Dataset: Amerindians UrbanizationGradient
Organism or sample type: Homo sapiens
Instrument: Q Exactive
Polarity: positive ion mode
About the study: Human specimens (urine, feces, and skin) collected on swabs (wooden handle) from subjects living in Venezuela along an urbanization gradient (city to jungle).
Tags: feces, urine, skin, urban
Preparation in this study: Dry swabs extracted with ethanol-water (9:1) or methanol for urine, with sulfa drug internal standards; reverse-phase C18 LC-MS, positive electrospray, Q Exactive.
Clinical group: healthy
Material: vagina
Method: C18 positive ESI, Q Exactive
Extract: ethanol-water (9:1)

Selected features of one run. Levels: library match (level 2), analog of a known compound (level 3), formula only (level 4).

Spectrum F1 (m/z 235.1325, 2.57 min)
[93.0700]=26 [C7H9+]
[95.0493]=39 [C6H7O+]
[95.0856]=48 [C7H11+]
[101.0598]=49 [C5H9O2+]
[107.0855]=31 [C8H11+]
[109.0648]=40 [C7H9O+]
[135.0804]=56
[147.1167]=27 [C11H15+]
[175.1119]=72 [C12H15O+]
[177.0907]=39 [C11H13O2+]
[189.1272]=29 [C13H17O+]
[193.1220]=27 [C12H17O2+]
[217.1227]=48 [C14H17O2+]
[235.1323]=100 [precursor]
Best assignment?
Composition C14H19O3+; not identified further.

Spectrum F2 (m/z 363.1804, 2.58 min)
[109.0648]=3
[121.0648]=4
[131.0491]=8 [C9H7O+]
[133.0648]=22 [C9H9O+]
[135.0804]=6
[137.0597]=100 [C8H9O2+]
[138.0630]=4
[145.0648]=3 [C10H9O+]
[151.0754]=7 [C9H11O2+]
[163.0754]=43 [C10H11O2+]
[189.0909]=3 [C12H13O2+]
[203.1066]=5 [C13H15O2+]
[295.1322]=4
[363.1780]=10 [precursor]
Annotation?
C20H26O6, [M+H]+: Secoisolariciresinol or an isomer (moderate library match). COc1cc(CC(CO)C(CO)Cc2ccc(O)c(OC)c2)ccc1O. (Lignans, neolignans and related compounds / Dibenzylbutane lignans)

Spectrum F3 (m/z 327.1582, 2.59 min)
[103.0542]=5 [C8H7+]
[109.0648]=4
[121.0648]=7 [C8H9O+]
[131.0491]=14 [C9H7O+]
[133.0648]=39 [C9H9O+]
[135.0804]=8
[137.0597]=100 [C8H9O2+]
[145.0648]=7 [C10H9O+]
[151.0754]=15 [C9H11O2+]
[163.0754]=72 [C10H11O2+]
[175.0754]=3
[263.1062]=5 [C18H15O2+]
[295.1324]=13 [C19H19O3+]
[327.1584]=9 [precursor]
What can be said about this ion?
Composition C20H23O4+; not identified further.

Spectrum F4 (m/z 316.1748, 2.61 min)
[71.0494]=9 [C4H7O+]
[95.0492]=9 [C6H7O+]
[99.0441]=100 [C5H7O2+]
[109.0648]=9 [C7H9O+]
[111.0805]=6 [C7H11O+]
[123.0804]=7
[165.0911]=17 [C10H13O2+]
[181.0495]=6
[183.1016]=21 [C10H15O3+]
[221.1174]=13 [C13H17O3+]
[245.1172]=8 [C15H17O3+]
[261.0417]=29
[263.1278]=22 [C15H19O4+]
[281.1382]=39 [C15H21O5+]
Best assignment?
C15H26NO6+; most likely C15H22O6 as [M+NH4]+. No structure assigned.

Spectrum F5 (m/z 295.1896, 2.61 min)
[59.0496]=34 [C3H7O+]
[93.0700]=35 [C7H9+]
[95.0492]=33 [C6H7O+]
[95.0855]=47 [C7H11+]
[99.0441]=42 [C5H7O2+]
[109.0648]=49 [C7H9O+]
[123.0803]=47
[133.0648]=63 [C9H9O+]
[135.0805]=45
[151.0753]=47 [C9H11O2+]
[163.0755]=100 [C10H11O2+]
[167.1068]=44 [C10H15O2+]
[209.1174]=58 [C12H17O3+]
[295.1876]=31 [precursor]
What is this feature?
C17H27O4+; most likely C17H26O4 as [M+H]+. No structure assigned.

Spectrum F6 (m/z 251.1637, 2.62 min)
[85.0649]=61 [C5H9O+]
[93.0699]=92 [C7H9+]
[99.0441]=39 [C5H7O2+]
[109.0648]=69 [C7H9O+]
[111.0804]=57 [C7H11O+]
[123.0804]=73
[125.0961]=44
[133.1011]=85
[151.1118]=55 [C10H15O+]
[169.0862]=43 [C9H13O3+]
[169.1223]=100 [C10H17O2+]
[175.1116]=44 [C12H15O+]
[233.1535]=50 [C15H21O2+]
[251.1640]=96 [precursor]
What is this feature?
Composition C15H23O3+; not identified further.

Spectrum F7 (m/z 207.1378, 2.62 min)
[84.9598]=39
[102.9703]=10
[107.0855]=16 [C8H11+]
[109.0649]=8 [C7H9O+]
[119.0856]=15 [C9H11+]
[123.0805]=11
[143.9968]=17
[147.0805]=8 [C10H11O+]
[147.1169]=14 [C11H15+]
[149.0962]=100 [C10H13O+]
[161.0962]=14 [C11H13O+]
[165.1276]=11 [C11H17O+]
[189.1275]=16 [C13H17O+]
[207.1381]=92 [precursor]
What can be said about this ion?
Composition C13H19O2+; not identified further.

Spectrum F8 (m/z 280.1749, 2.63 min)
[55.0547]=5 [C4H7+]
[67.0545]=4 [C5H7+]
[83.0856]=9 [C6H11+]
[97.1012]=35 [C7H13+]
[107.0855]=9 [C8H11+]
[125.0960]=59
[135.0803]=6
[153.0910]=5 [C9H13O2+]
[171.1016]=18 [C9H15O3+]
[189.1120]=67 [C9H17O4+]
[227.1279]=100 [C12H19O4+]
[228.1311]=6
[245.1382]=79 [C12H21O5+]
[246.1414]=4
Which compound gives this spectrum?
C12H26NO6+; most likely C12H22O6 as [M+NH4]+. No structure assigned.

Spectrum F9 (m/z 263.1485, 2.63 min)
[55.0547]=14 [C4H7+]
[67.0546]=11 [C5H7+]
[81.0700]=6 [C6H9+]
[83.0856]=22 [C6H11+]
[97.1012]=78 [C7H13+]
[107.0855]=20 [C8H11+]
[125.0960]=100
[135.0804]=10
[143.1067]=7 [C8H15O2+]
[153.0910]=8 [C9H13O2+]
[171.1015]=18 [C9H15O3+]
[189.1120]=86 [C9H17O4+]
[227.1278]=93 [C12H19O4+]
[245.1382]=57 [C12H21O5+]
What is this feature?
C12H22O6, [M+H]+: MG 9:1;O2 or an isomer (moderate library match). The places of the oxygens and of any double bond are not determined. (monoacylglycerol)

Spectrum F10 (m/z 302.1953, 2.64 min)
[99.0440]=9 [C5H7O2+]
[101.0597]=9 [C5H9O2+]
[121.1011]=7
[123.0803]=6
[149.0961]=8 [C10H13O+]
[167.1067]=17 [C10H15O2+]
[189.1272]=7 [C13H17O+]
[191.1066]=10 [C12H15O2+]
[207.1380]=6 [C13H19O2+]
[209.1173]=80 [C12H17O3+]
[231.1380]=8 [C15H19O2+]
[249.1483]=30 [C15H21O3+]
[267.1588]=100 [C15H23O4+]
[268.1620]=6
Annotation?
Composition C15H28NO5+; not identified further.

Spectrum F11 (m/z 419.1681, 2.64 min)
[107.0491]=11 [C7H7O+]
[145.0647]=9 [C10H9O+]
[159.0805]=8
[167.0703]=62 [C9H11O3+]
[173.0597]=26 [C11H9O2+]
[205.0859]=35 [C12H13O3+]
[217.0860]=30 [C13H13O3+]
[247.0965]=15 [C14H15O4+]
[315.0855]=54 [C17H15O6+]
[330.1094]=100 [C18H18O6+•]
[331.1141]=10
[343.1176]=8 [C19H19O6+]
[351.1227]=10 [C21H19O5+]
[383.1488]=16
Annotation?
Formula C22H26O8, ion [M+H]+. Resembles syringaresinol (c1c(C2OCC3C(c4cc(OC)c(O)c(OC)c4)OCC23)cc(OC)c(O)c1OC) but not peak for peak; possibly an isomer. Belongs to Lignans, neolignans and related compounds > Furanoid lignans.

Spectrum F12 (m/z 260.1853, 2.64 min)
[71.0494]=8
[95.0855]=2 [C7H11+]
[99.0440]=10
[119.0855]=2 [C9H11+]
[127.0753]=3
[137.0961]=24 [C9H13O+]
[147.1168]=4 [C11H15+]
[149.0961]=9 [C10H13O+]
[165.1274]=5 [C11H17O+]
[189.1273]=10 [C13H17O+]
[207.1380]=100 [C13H19O2+]
[208.1413]=5
[225.1486]=59 [C13H21O3+]
[226.1518]=3
Annotation?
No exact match. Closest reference: a known compound, CC(C)(O)C1CC=C(CCO)C(O)C1 ([M+NH4]+ 218.1751), shifted by +42.0106 (+C2H2O). Likely C13H22O4, observed as [M+NH4]+. The formula is firmer than the structure.
